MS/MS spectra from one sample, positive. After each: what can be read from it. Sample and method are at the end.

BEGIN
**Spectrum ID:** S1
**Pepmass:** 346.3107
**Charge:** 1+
81.0700 = 90 [C6H9+] | 83.0857 = 37 [C6H11+] | 85.0647 = 46 [C5H9O+] | 91.0543 = 348 [C7H7+]
95.0856 = 172 [C7H11+] | 97.0643 = 35 | 107.0857 = 44 [C8H11+] | 109.1011 = 76 [C8H13+]
111.0441 = 64 | 113.0596 = 40 | 115.0542 = 35 | 119.0852 = 147 [C9H11+]
133.1009 = 53 [C10H13+] | 136.1122 = 57 [C9H14N+] | 147.1163 = 64 [C11H15+ (C12H25NO lost)] | 155.1429 = 46 [C10H19O+ (C13H21N lost)]
203.1064 = 35 | 211.2058 = 893 [C14H27O+ (C9H13N lost)] | 254.2477 = 85 [C16H32NO+ (C7H8 lost)] | 269.1539 = 110
275.2014 = 42 | 283.1686 = 96 | 293.2108 = 71 | 299.0336 = 38
311.1647 = 142 | 328.1945 = 35 | 329.1749 = 251 | 346.3101 = 999 [precursor]
END
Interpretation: Ion formula C23H40NO+; adduct and structure open. (p = 0.97). Retention 9.4 min.

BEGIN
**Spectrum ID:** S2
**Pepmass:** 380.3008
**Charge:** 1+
79.0546 = 101 [C6H7+] | 89.0599 = 137 [C4H9O2+] | 93.0700 = 125 [C7H9+] | 95.0856 = 266 [C7H11+]
97.0649 = 267 [C6H9O+] | 107.0857 = 110 [C8H11+] | 109.1013 = 138 [C8H13+] | 115.0754 = 599 [C6H11O2+]
115.1119 = 559 [C7H15O+] | 117.0913 = 195 [C6H13O2+] | 119.0857 = 123 [C9H11+] | 123.0803 = 113 [C8H11O+]
133.0863 = 102 [C6H13O3+] | 135.1167 = 229 [C10H15+] | 137.0962 = 94 [C9H13O+] | 145.1011 = 88 [C11H13+]
151.0966 = 97 [C6H15O4+] | 153.1275 = 364 [C10H17O+] | 159.1171 = 90 [C12H15+] | 173.1538 = 999 [C10H21O2+]
185.1541 = 284 [C11H21O2+ (C8H21NO4 lost)] | 229.0050 = 126 | 285.1853 = 104 | 303.1956 = 126
317.2110 = 192 | 331.1891 = 126 | 345.2057 = 159 | 363.2182 = 242
END
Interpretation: Ion C19H42NO6+, likely [M+NH4]+ of C19H38O6; structure open. (p = 0.92). Retention 9.8 min.

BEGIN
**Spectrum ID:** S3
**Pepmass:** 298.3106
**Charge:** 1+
81.0701 = 77 [C6H9+] | 83.0857 = 55 [C6H11+] | 85.0649 = 25 | 85.1012 = 35
95.0857 = 127 [C7H11+] | 97.1012 = 32 | 101.0599 = 59 | 105.0338 = 65
109.1013 = 89 [C8H13+ (C11H27NO lost)] | 123.1167 = 32 | 125.0961 = 25 | 163.0754 = 135
183.1742 = 23 | 239.2372 = 999 [C16H31O+ (C3H9N lost)] | 263.1640 = 25 | 281.1740 = 26
298.3109 = 933 [precursor]
END
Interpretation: Ion formula C19H40NO+; adduct and structure open. (p = 1.00). Retention 9.4 min.
Structure candidates for C19H40NO [M]+, most likely first: trimethyl(5-oxohexadecyl)azanium, CCCCCCCCCCCC(=O)CCCC[N+](C)(C)C 0.50; other 0.50

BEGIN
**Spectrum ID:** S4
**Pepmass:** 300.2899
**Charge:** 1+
85.1014 = 14 [C6H13+] | 86.0966 = 10 [C5H12N+] | 89.0598 = 9 | 95.0856 = 5
103.0390 = 5 | 104.0707 = 194 [C4H10NO2+ (C14H28 lost)] | 104.1070 = 9 [C5H14NO+ (C13H24O lost)] | 107.0857 = 10 [C8H11+ (C10H27NO2 lost)]
109.1012 = 6 | 130.1591 = 47 [C8H20N+ (C10H18O2 lost)] | 133.0858 = 8 | 241.2167 = 7
242.2850 = 7 | 254.2476 = 17 [C16H32NO+ (C2H6O lost)] | 265.2168 = 6 | 282.2432 = 58
283.2829 = 8 | 300.2899 = 999 [precursor]
END
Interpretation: Ion formula C18H38NO2+; adduct and structure open. (p = 1.00). Retention 9.7 min.

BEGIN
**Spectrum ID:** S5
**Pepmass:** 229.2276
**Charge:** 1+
81.0702 = 23 | 95.0858 = 43 [C7H11+ (C6H18N2O lost)] | 130.1592 = 999 [C8H20N+ (C5H9NO lost)] | 151.0389 = 25
156.1384 = 84 [C9H18NO+ (C4H11N lost)] | 183.1172 = 22 | 201.1274 = 55 | 211.1091 = 44
211.1295 = 42 | 229.2275 = 238 [precursor]
END
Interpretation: Ion C13H29N2O+, likely [M+H]+ of C13H28N2O; structure open. (p = 0.96). Retention 9.9 min.
Structure candidates for C13H28N2O [M+H]+, most likely first: 1,1,3-tributylurea, CCCCNC(=O)N(CCCC)CCCC 0.22; other 0.78

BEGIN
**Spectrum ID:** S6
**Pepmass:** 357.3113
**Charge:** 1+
81.0702 = 80 [C6H9+] | 83.0857 = 44 [C6H11+] | 91.0543 = 42 [C7H7+] | 95.0856 = 113 [C7H11+]
99.0806 = 423 [C6H11O+] | 105.0700 = 38 | 109.1011 = 52 [C8H13+] | 121.1015 = 60 [C9H13+]
140.1431 = 53 [C9H18N+] | 151.1482 = 65 [C11H19+] | 158.1541 = 52 [C9H20NO+ (C11H21NO2 lost)] | 161.1327 = 86 [C12H17+ (C8H24N2O3 lost)]
170.1542 = 82 [C10H20NO+ (C10H21NO2 lost)] | 197.1536 = 281 [C12H21O2+ (C8H20N2O lost)] | 212.1649 = 86 [C12H22NO2+ (C8H19NO lost)] | 213.1960 = 70 [C12H25N2O+ (C8H16O2 lost)]
214.1804 = 999 [C12H24NO2+ (C8H17NO lost)] | 215.1644 = 775 [C12H23O3+ (C8H18N2 lost)] | 270.2438 = 44 [C16H32NO2+ (C4H9NO lost)] | 271.2267 = 83 [C16H31O3+ (C4H10N2 lost)]
277.2166 = 293 | 294.2439 = 81 [C18H32NO2+ (C2H9NO lost)] | 295.2269 = 217 | 311.3062 = 62 [C19H39N2O+ (CH2O2 lost)]
312.2537 = 813 [C18H34NO3+ (C2H7N lost)] | 329.3165 = 207 [C19H41N2O2+ (CO lost)] | 339.3011 = 133 [C20H39N2O2+ (H2O lost)] | 357.3109 = 47 [precursor]
END
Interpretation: Ion formula C20H41N2O3+; adduct and structure open. (p = 0.98). Retention 9.4 min.

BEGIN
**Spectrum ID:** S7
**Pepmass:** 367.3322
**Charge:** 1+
79.0545 = 25 [C6H7+] | 81.0701 = 36 [C6H9+] | 83.0854 = 25 [C6H11+] | 95.0855 = 47 [C7H11+]
105.0698 = 27 [C8H9+] | 107.0855 = 43 [C8H11+] | 109.1015 = 31 [C8H13+] | 119.0858 = 25 [C9H11+]
121.1009 = 34 [C9H13+] | 123.0805 = 36 [C8H11O+] | 133.1009 = 31 [C10H13+] | 135.0805 = 26 [C9H11O+]
145.1014 = 28 [C11H13+] | 147.1168 = 27 [C11H15+] | 159.1171 = 44 [C12H15+] | 163.1120 = 31 [C11H15O+]
166.1590 = 48 [C11H20N+] | 173.1327 = 27 [C13H17+ (C9H26N2O2 lost)] | 181.0858 = 30 | 183.1857 = 459 [C11H23N2+ (C11H20O2 lost)]
184.1700 = 32 [C11H22NO+ (C11H21NO lost)] | 187.1120 = 23 [C13H15O+ (C9H28N2O lost)] | 304.2001 = 30 | 332.1944 = 40
349.2039 = 23 | 349.3218 = 355 [C22H41N2O+ (H2O lost)] | 350.2074 = 25 | 367.3324 = 999 [precursor]
END
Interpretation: Ion formula probably C22H43N2O2+. (p = 0.90). Retention 9.3 min.

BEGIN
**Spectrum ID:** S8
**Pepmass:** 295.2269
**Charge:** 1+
79.0545 = 185 [C6H7+] | 81.0701 = 339 [C6H9+] | 83.0859 = 230 [C6H11+] | 88.0757 = 185
89.0597 = 203 | 91.0543 = 199 [C7H7+] | 93.0697 = 234 [C7H9+] | 95.0857 = 301 [C7H11+]
97.1013 = 210 [C7H13+ (C11H18O3 lost)] | 99.0803 = 283 [C6H11O+ (C12H20O2 lost)] | 107.0855 = 364 [C8H11+ (C10H20O3 lost)] | 109.1012 = 297 [C8H13+ (C10H18O3 lost)]
119.0855 = 210 [C9H11+ (C9H20O3 lost)] | 121.1013 = 208 [C9H13+ (C9H18O3 lost)] | 123.0806 = 154 [C8H11O+ (C10H20O2 lost)] | 125.0965 = 191 [C8H13O+ (C10H18O2 lost)]
133.1010 = 210 [C10H13+ (C8H18O3 lost)] | 135.1167 = 223 [C10H15+ (C8H16O3 lost)] | 145.1013 = 160 [C11H13+ (C7H18O3 lost)] | 161.1327 = 211 [C12H17+ (C6H14O3 lost)]
163.1118 = 184 [C11H15O+ (C7H16O2 lost)] | 170.1540 = 484 | 193.1224 = 150 [C12H17O2+ (C6H14O lost)] | 221.1535 = 260 [C14H21O2+ (C4H10O lost)]
263.1638 = 279 | 277.1810 = 153 | 277.2164 = 799 [C18H29O2+ (H2O lost)] | 295.2263 = 999 [precursor]
END
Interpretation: Ion formula C18H31O3+; adduct and structure open. (p = 1.00). Retention 9.8 min.

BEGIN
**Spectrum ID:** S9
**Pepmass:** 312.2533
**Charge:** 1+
81.0702 = 66 [C6H9+] | 83.0860 = 38 | 86.0967 = 57 | 91.0544 = 56 [C7H7+]
95.0857 = 107 [C7H11+] | 99.0805 = 211 [C6H11O+] | 100.0761 = 73 | 109.1013 = 66 [C8H13+]
121.1016 = 39 | 130.1591 = 39 | 149.0235 = 241 | 156.1385 = 999 [C9H18NO+ (C9H16O2 lost)]
161.1327 = 57 [C12H17+ (C6H17NO3 lost)] | 165.1275 = 84 [C11H17O+ (C7H17NO2 lost)] | 183.1131 = 94 | 197.1541 = 79 [C12H21O2+ (C6H13NO lost)]
199.1808 = 179 | 214.1806 = 198 [C12H24NO2+ (C6H10O lost)] | 215.1646 = 270 [C12H23O3+ (C6H11N lost)] | 227.1758 = 553
238.1155 = 41 | 239.0909 = 48 | 277.1440 = 37 | 277.1805 = 50
277.2162 = 341 [C18H29O2+ (H2O + NH3 lost)] | 294.2426 = 104 [C18H32NO2+ (H2O lost)] | 295.1912 = 38 | 295.2272 = 152 [C18H31O3+ (NH3 lost)]
END
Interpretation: Ion formula C18H34NO3+; adduct and structure open. (p = 0.99). Retention 9.5 min.

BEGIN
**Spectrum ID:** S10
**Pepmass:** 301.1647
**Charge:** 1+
83.0857 = 44 [C6H11+] | 93.0700 = 64 [C7H9+] | 95.0857 = 27 | 105.0702 = 25
107.0856 = 165 [C8H11+ (C7H14O6 lost)] | 109.0648 = 42 [C7H9O+ (C8H16O5 lost)] | 109.1012 = 72 [C8H13+ (C7H12O6 lost)] | 111.0442 = 41 [C6H7O2+ (C9H18O4 lost)]
113.0598 = 999 [C6H9O2+ (C9H16O4 lost)] | 119.0855 = 43 [C9H11+ (C6H14O6 lost)] | 121.0648 = 61 [C8H9O+ (C7H16O5 lost)] | 125.0964 = 42 [C8H13O+ (C7H12O5 lost)]
133.1013 = 103 [C10H13+ (C5H12O6 lost)] | 135.0806 = 39 | 137.0602 = 22 | 137.0962 = 65 [C9H13O+ (C6H12O5 lost)]
151.1118 = 110 [C10H15O+ (C5H10O5 lost)] | 161.0964 = 89 [C11H13O+ (C4H12O5 lost)] | 163.0755 = 20 | 179.1068 = 168 [C11H15O2+ (C4H10O4 lost)]
193.1223 = 39 | 203.1070 = 23 | 221.1172 = 30 | 283.1700 = 21
END
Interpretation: Ion C15H25O6+, likely [M+H]+ of C15H24O6; structure open. (p = 0.83). Retention 9.3 min.
Structure candidates for C15H24O6 [M+H]+, most likely first: 9-[2-(2-methylprop-2-enoyloxy)ethoxy]-9-oxononanoic acid, C=C(C)C(=O)OCCOC(=O)CCCCCCCC(=O)O 0.26; 2-[2-(2-prop-2-enoyloxypropoxy)propoxy]propyl prop-2-enoate, C=CC(=O)OCC(C)OCC(C)OCC(C)OC(=O)C=C 0.16; C=C(C)C(=O)OCCOCCCOCCOC(=O)C(=C)C 0.04; other 0.54

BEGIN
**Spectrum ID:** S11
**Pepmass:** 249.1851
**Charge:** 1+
81.0697 = 65 [C6H9+ (C10H16O2 lost)] | 85.0646 = 61 [C5H9O+ (C11H16O lost)] | 95.0857 = 108 [C7H11+ (C9H14O2 lost)] | 105.0697 = 58 [C8H9+ (C8H16O2 lost)]
107.0854 = 114 [C8H11+ (C8H14O2 lost)] | 109.1006 = 66 [C8H13+ (C8H12O2 lost)] | 119.0857 = 95 [C9H11+ (C7H14O2 lost)] | 121.1015 = 111 [C9H13+ (C7H12O2 lost)]
123.1161 = 62 [C9H15+ (C7H10O2 lost)] | 130.1593 = 153 | 133.1012 = 125 [C10H13+ (C6H12O2 lost)] | 135.1163 = 67 [C10H15+ (C6H10O2 lost)]
147.1171 = 128 [C11H15+ (C5H10O2 lost)] | 157.1006 = 61 | 161.1321 = 76 [C12H17+ (C4H8O2 lost)] | 163.1480 = 135 [C12H19+ (C4H6O2 lost)]
165.1265 = 69 | 171.1168 = 100 [C13H15+ (C3H10O2 lost)] | 173.1327 = 163 [C13H17+ (C3H8O2 lost)] | 175.1107 = 75
189.1264 = 65 | 189.1636 = 95 [C14H21+ (C2H4O2 lost)] | 203.1799 = 108 [C15H23+ (CH2O2 lost)] | 207.1734 = 82
213.1643 = 311 [C16H21+ (2 H2O lost)] | 217.1573 = 83 | 231.1744 = 316 [C16H23O+ (H2O lost)] | 249.1840 = 999 [precursor]
END
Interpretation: Ion formula C16H25O2+; adduct and structure open. (p = 1.00). Retention 9.8 min.

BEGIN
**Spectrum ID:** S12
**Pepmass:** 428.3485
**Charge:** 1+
81.0701 = 22 | 83.0493 = 33 | 95.0491 = 31 | 95.0856 = 25
99.0442 = 23 | 107.0854 = 39 | 109.1014 = 30 | 115.0867 = 556 [C5H11N2O+]
116.0706 = 190 [C5H10NO2+] | 119.0853 = 27 | 133.1012 = 28 | 135.0806 = 22
161.0959 = 23 | 170.1541 = 526 [C10H20NO+] | 173.1329 = 22 | 175.0158 = 49
214.1806 = 62 [C12H24NO2+] | 273.1494 = 31 | 277.2173 = 25 | 284.2336 = 999 [C15H30N3O2+ (C8H16O2 lost)]
285.2177 = 25 | 302.2438 = 33 | 331.1312 = 124 | 339.3011 = 37
387.1921 = 25 | 410.3388 = 37 | 411.2189 = 21 | 428.3542 = 25
END
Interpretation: Ion C23H46N3O4+, likely [M+H]+ of C23H45N3O4; structure open. (p = 0.95). Retention 9.4 min.

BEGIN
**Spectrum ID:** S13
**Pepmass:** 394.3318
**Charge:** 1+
81.0700 = 19 [C6H9+] | 95.0855 = 19 [C7H11+] | 98.0966 = 162 [C6H12N+] | 100.1121 = 12 [C6H14N+]
102.0915 = 16 [C5H12NO+] | 109.1011 = 12 [C8H13+] | 116.1071 = 124 [C6H14NO+] | 129.0184 = 53
134.1175 = 14 [C6H16NO2+] | 135.0801 = 14 [C9H11O+] | 156.1384 = 64 [C9H18NO+] | 174.1491 = 182 [C9H20NO2+]
183.1742 = 19 [C12H23O+] | 185.0808 = 27 | 261.2213 = 21 [C18H29O+ (C6H15NO2 lost)] | 299.1651 = 22
313.1785 = 12 | 317.1749 = 24 | 318.2798 = 12 [C21H36NO+ (C3H8O2 lost)] | 331.1904 = 20
336.2892 = 13 [C21H38NO2+ (C3H6O lost)] | 341.2116 = 12 | 345.1685 = 31 | 359.1818 = 28
359.2223 = 21 | 376.3212 = 117 [C24H42NO2+ (H2O lost)] | 377.1940 = 33 | 394.3321 = 999 [precursor]
END
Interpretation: Ion C24H44NO3+, likely [M+H]+ of C24H43NO3; structure open. (p = 0.86). Retention 9.3 min.

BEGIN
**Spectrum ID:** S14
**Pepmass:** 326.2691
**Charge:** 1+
81.0701 = 56 [C6H9+] | 93.0700 = 54 [C7H9+] | 95.0856 = 57 [C7H11+] | 99.0806 = 53 [C6H11O+]
105.0699 = 20 | 107.0857 = 44 [C8H11+] | 109.0650 = 34 | 109.1013 = 31
119.0856 = 24 | 121.1013 = 31 | 133.1012 = 28 | 135.1170 = 25
147.1167 = 23 | 165.1276 = 119 [C11H17O+ (C8H19NO2 lost)] | 175.1483 = 62 [C13H19+ (C6H17NO3 lost)] | 179.1434 = 22
193.1590 = 59 [C13H21O+ (C6H15NO2 lost)] | 235.1696 = 52 | 273.2209 = 21 | 291.2321 = 999 [C19H31O2+ (H2O + NH3 lost)]
308.2587 = 792 [C19H34NO2+ (H2O lost)] | 309.2424 = 199 [C19H33O3+ (NH3 lost)]
END
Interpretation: Ion formula C19H36NO3+; adduct and structure open. (p = 1.00). Retention 9.7 min.

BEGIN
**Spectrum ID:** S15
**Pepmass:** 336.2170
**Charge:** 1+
95.0857 = 60 [C7H11+] | 105.0698 = 41 [C8H9+] | 109.0648 = 40 | 109.1011 = 35 [C8H13+]
119.0855 = 39 [C9H11+] | 123.0803 = 29 [C8H11O+] | 131.0855 = 31 | 133.1012 = 32
159.1170 = 32 [C12H15+ (C7H15NO4 lost)] | 173.1329 = 29 [C13H17+ (C6H13NO4 lost)] | 188.1072 = 44 | 213.1636 = 34 [C16H21+ (C3H9NO4 lost)]
219.1384 = 56 [C14H19O2+ (C5H11NO2 lost)] | 234.1490 = 141 | 255.1746 = 48 [C18H23O+ (CH7NO3 lost)] | 259.1688 = 30 [C17H23O2+ (C2H7NO2 lost)]
272.2008 = 118 [C18H26NO+ (CH2O2 + H2O lost)] | 273.1849 = 128 [C18H25O2+ (CH5NO2 lost)] | 282.1858 = 71 [C19H24NO+ (3 H2O lost)] | 283.1695 = 41 [C19H23O2+ (2 H2O + NH3 lost)]
290.2149 = 34 | 300.1960 = 999 [C19H26NO2+ (2 H2O lost)] | 301.1798 = 133 [C19H25O3+ (H2O + NH3 lost)] | 301.2158 = 44
318.2068 = 848 [C19H28NO3+ (H2O lost)] | 319.1545 = 47 | 319.1908 = 256 [C19H27O4+ (NH3 lost)] | 336.2178 = 501 [precursor]
END
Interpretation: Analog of Cycloheximide (CC1CC(C)C(=O)C(C(O)CC2CC(=O)N=C(O)C2)C1); mass difference +54.0470, +C4H6. (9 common, 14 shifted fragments) Likely C19H29NO4, observed as [M+H]+. The formula is firmer than the structure. Retention 9.5 min.

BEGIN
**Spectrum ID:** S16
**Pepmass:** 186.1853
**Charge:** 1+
81.0698 = 12 [C6H9+ (C5H15NO lost)] | 84.9599 = 21 | 98.0965 = 100 [C6H12N+ (C5H12O lost)] | 100.1122 = 32 [C6H14N+ (C5H10O lost)]
115.1233 = 70 | 116.9721 = 14 | 130.1225 = 61 [C7H16NO+ (C4H8 lost)] | 130.1592 = 137 [C8H20N+ (C3H4O lost)]
132.9560 = 17 | 141.1389 = 28 | 169.1705 = 25 | 186.1852 = 999 [precursor]
END
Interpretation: Ion C11H24NO+, likely [M+H]+ of C11H23NO; structure open. (p = 0.94). Retention 9.3 min.
Structure candidates for C11H23NO [M+H]+, most likely first: N,N-dibutylpropanamide, CCCCN(CCCC)C(=O)CC 0.39; other 0.61

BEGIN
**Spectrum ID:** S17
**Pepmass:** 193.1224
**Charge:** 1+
79.0545 = 33 | 87.0442 = 57 [C4H7O2+ (C8H10 lost)] | 91.0545 = 172 [C7H7+ (C5H10O2 lost)] | 95.0856 = 62 [C7H11+ (C5H6O2 lost)]
105.0700 = 341 [C8H9+ (C4H8O2 lost)] | 107.0493 = 91 [C7H7O+ (C5H10O lost)] | 107.0857 = 33 | 107.9599 = 55
109.1016 = 44 [C8H13+ (C4H4O2 lost)] | 119.0494 = 227 [C8H7O+ (C4H10O lost)] | 119.0857 = 163 [C9H11+ (C3H6O2 lost)] | 121.1016 = 35
123.0805 = 116 [C8H11O+ (C4H6O lost)] | 123.1167 = 34 | 133.0649 = 999 [C9H9O+ (C3H8O lost)] | 133.1012 = 75 [C10H13+ (C2H4O2 lost)]
135.0806 = 61 [C9H11O+ (C3H6O lost)] | 137.0959 = 32 | 147.0804 = 228 [C10H11O+ (C2H6O lost)] | 147.1167 = 52 [C11H15+ (CH2O2 lost)]
151.1115 = 43 [C10H15O+ (C2H2O lost)] | 151.9503 = 47 | 161.0963 = 400 [C11H13O+ (CH4O lost)] | 165.0911 = 89 [C10H13O2+ (C2H4 lost)]
175.0751 = 31 | 175.1130 = 41 | 175.1487 = 34 | 193.1221 = 491 [precursor]
END
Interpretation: Ion formula C12H17O2+; adduct and structure open. (p = 1.00). Retention 9.6 min.

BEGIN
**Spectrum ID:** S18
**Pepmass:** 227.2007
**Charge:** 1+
79.0544 = 44 [C6H7+ (C8H20O2 lost)] | 81.0701 = 246 [C6H9+ (C8H18O2 lost)] | 83.0857 = 238 [C6H11+ (C8H16O2 lost)] | 85.0649 = 170 [C5H9O+ (C9H18O lost)]
90.9767 = 165 | 93.0701 = 132 [C7H9+ (C7H18O2 lost)] | 95.0856 = 999 [C7H11+ (C7H16O2 lost)] | 97.1014 = 121 [C7H13+ (C7H14O2 lost)]
99.0806 = 133 [C6H11O+ (C8H16O lost)] | 107.0856 = 383 [C8H11+ (C6H16O2 lost)] | 109.1013 = 926 [C8H13+ (C6H14O2 lost)] | 111.1170 = 53 [C8H15+ (C6H12O2 lost)]
113.0960 = 51 [C7H13O+ (C7H14O lost)] | 121.1012 = 651 [C9H13+ (C5H14O2 lost)] | 123.1168 = 441 [C9H15+ (C5H12O2 lost)] | 125.0961 = 69 [C8H13O+ (C6H14O lost)]
127.1118 = 87 [C8H15O+ (C6H12O lost)] | 135.1169 = 513 | 137.1324 = 34 | 139.1118 = 68 [C9H15O+ (C5H12O lost)]
149.1325 = 524 [C11H17+ (C3H10O2 lost)] | 151.1482 = 827 [C11H19+ (C3H8O2 lost)] | 153.1280 = 60 [C10H17O+ (C4H10O lost)] | 167.1431 = 38
191.1795 = 719 [C14H23+ (2 H2O lost)] | 209.1536 = 49 | 209.1902 = 34 | 227.2006 = 122 [precursor]
END
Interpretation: Ion formula C14H27O2+; adduct and structure open. (p = 1.00). Retention 9.6 min.

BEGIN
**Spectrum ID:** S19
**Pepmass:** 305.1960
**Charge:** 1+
81.0700 = 132 [C6H9+] | 83.0493 = 165 [C5H7O+] | 89.0597 = 314 [C4H9O2+] | 95.0856 = 150 [C7H11+]
107.0857 = 116 [C8H11+ (C7H18O6 lost)] | 111.0441 = 579 [C6H7O2+ (C9H22O4 lost)] | 115.0756 = 349 [C6H11O2+ (C9H18O4 lost)] | 121.1012 = 123 [C9H13+ (C6H16O6 lost)]
129.0546 = 245 [C6H9O3+ (C9H20O3 lost)] | 133.1015 = 117 [C10H13+ (C5H16O6 lost)] | 143.0705 = 240 [C7H11O3+ (C8H18O3 lost)] | 145.1010 = 123 [C11H13+ (C4H16O6 lost)]
145.1225 = 155 [C8H17O2+ (C7H12O4 lost)] | 155.0704 = 620 [C8H11O3+ (C7H18O3 lost)] | 157.1018 = 112 [C12H13+ (C3H16O6 lost)] | 159.1168 = 145 [C12H15+ (C3H14O6 lost)]
161.0809 = 163 [C7H13O4+ (C8H16O2 lost)] | 163.1330 = 116 [C8H19O3+ (C7H10O3 lost)] | 173.1323 = 128 [C13H17+ (C2H12O6 lost)] | 187.0967 = 999 [C9H15O4+ (C6H14O2 lost)]
199.1691 = 647 [C12H23O2+ (C3H6O4 lost)] | 203.1062 = 110 [C13H15O2+ (C2H14O4 lost)] | 241.1592 = 123 | 245.1539 = 129
259.1682 = 198 | 260.0417 = 372 | 287.1645 = 284 | 287.2009 = 243
END
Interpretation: Ion C15H29O6+, likely [M+H]+ of C15H28O6; structure open. Class: Fatty Acyls. (p = 0.97). Retention 9.3 min.

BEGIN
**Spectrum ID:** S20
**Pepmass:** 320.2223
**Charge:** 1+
85.0649 = 33 | 95.0492 = 89 [C6H7O+] | 121.0649 = 25 | 137.0599 = 21
159.1169 = 32 | 173.1329 = 23 | 179.1071 = 25 | 183.1171 = 55
201.1275 = 172 [C14H17O+ (C5H13NO2 lost)] | 205.1226 = 73 [C13H17O2+ (C6H13NO lost)] | 219.1382 = 999 [C14H19O2+ (C5H11NO lost)] | 236.1648 = 180 [C14H22NO2+ (C5H8O lost)]
303.1953 = 98 [C19H27O3+ (NH3 lost)] | 320.2228 = 41 [precursor]
END
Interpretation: Ion formula C19H30NO3+; adduct and structure open. (p = 0.99). Retention 9.4 min.

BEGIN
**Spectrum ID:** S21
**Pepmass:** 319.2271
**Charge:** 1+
81.0700 = 97 [C6H9+] | 93.0700 = 81 [C7H9+] | 95.0858 = 110 [C7H11+] | 97.0646 = 109 [C6H9O+]
107.0857 = 194 [C8H11+] | 109.1015 = 205 [C8H13+] | 121.1012 = 166 [C9H13+ (C11H18O3 lost)] | 133.1013 = 104 [C10H13+ (C10H18O3 lost)]
135.0804 = 78 [C9H11O+ (C11H20O2 lost)] | 135.1170 = 82 [C10H15+ (C10H16O3 lost)] | 145.1010 = 77 [C11H13+ (C9H18O3 lost)] | 147.1168 = 85 [C11H15+ (C9H16O3 lost)]
159.1168 = 86 [C12H15+ (C8H16O3 lost)] | 173.1327 = 83 [C13H17+ (C7H14O3 lost)] | 185.1328 = 70 [C14H17+ (C6H14O3 lost)] | 199.1476 = 64 [C15H19+ (C5H12O3 lost)]
201.0912 = 79 | 217.1591 = 104 [C15H21O+ (C5H10O2 lost)] | 221.1544 = 110 [C14H21O2+ (C6H10O lost)] | 231.1377 = 95 [C15H19O2+ (C5H12O lost)]
233.1539 = 977 [C15H21O2+ (C5H10O lost)] | 245.1538 = 264 [C16H21O2+ (C4H10O lost)] | 259.1689 = 90 [C17H23O2+ (C3H8O lost)] | 261.1851 = 999 [C17H25O2+ (C3H6O lost)]
273.1847 = 92 [C18H25O2+ (C2H6O lost)] | 301.1804 = 118 | 301.2163 = 200 [C20H29O2+ (H2O lost)] | 319.2269 = 329 [precursor]
END
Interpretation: Ion formula C20H31O3+; adduct and structure open. (p = 1.00). Retention 9.8 min.

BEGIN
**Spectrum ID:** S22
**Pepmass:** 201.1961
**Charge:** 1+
86.0965 = 24 | 100.0757 = 109 [C5H10NO+ (C6H15N lost)] | 128.1434 = 269 [C8H18N+ (C3H7NO lost)] | 131.9738 = 20
145.1331 = 26 | 156.1384 = 999 [C9H18NO+ (C2H7N lost)] | 201.1961 = 250 [precursor]
END
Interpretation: Ion C11H25N2O+, likely [M+H]+ of C11H24N2O; structure open. (p = 0.83). Retention 9.5 min.

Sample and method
Source given for the study: Ocean Environmental Samples
Mass spectrometer: Q Exactive
Study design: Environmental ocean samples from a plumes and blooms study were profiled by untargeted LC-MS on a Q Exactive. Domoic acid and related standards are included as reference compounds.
Method: Q Exactive LC-MS
Project: 220420 PlumesBlooms EnvMetabOrbi
Tags: Ocean
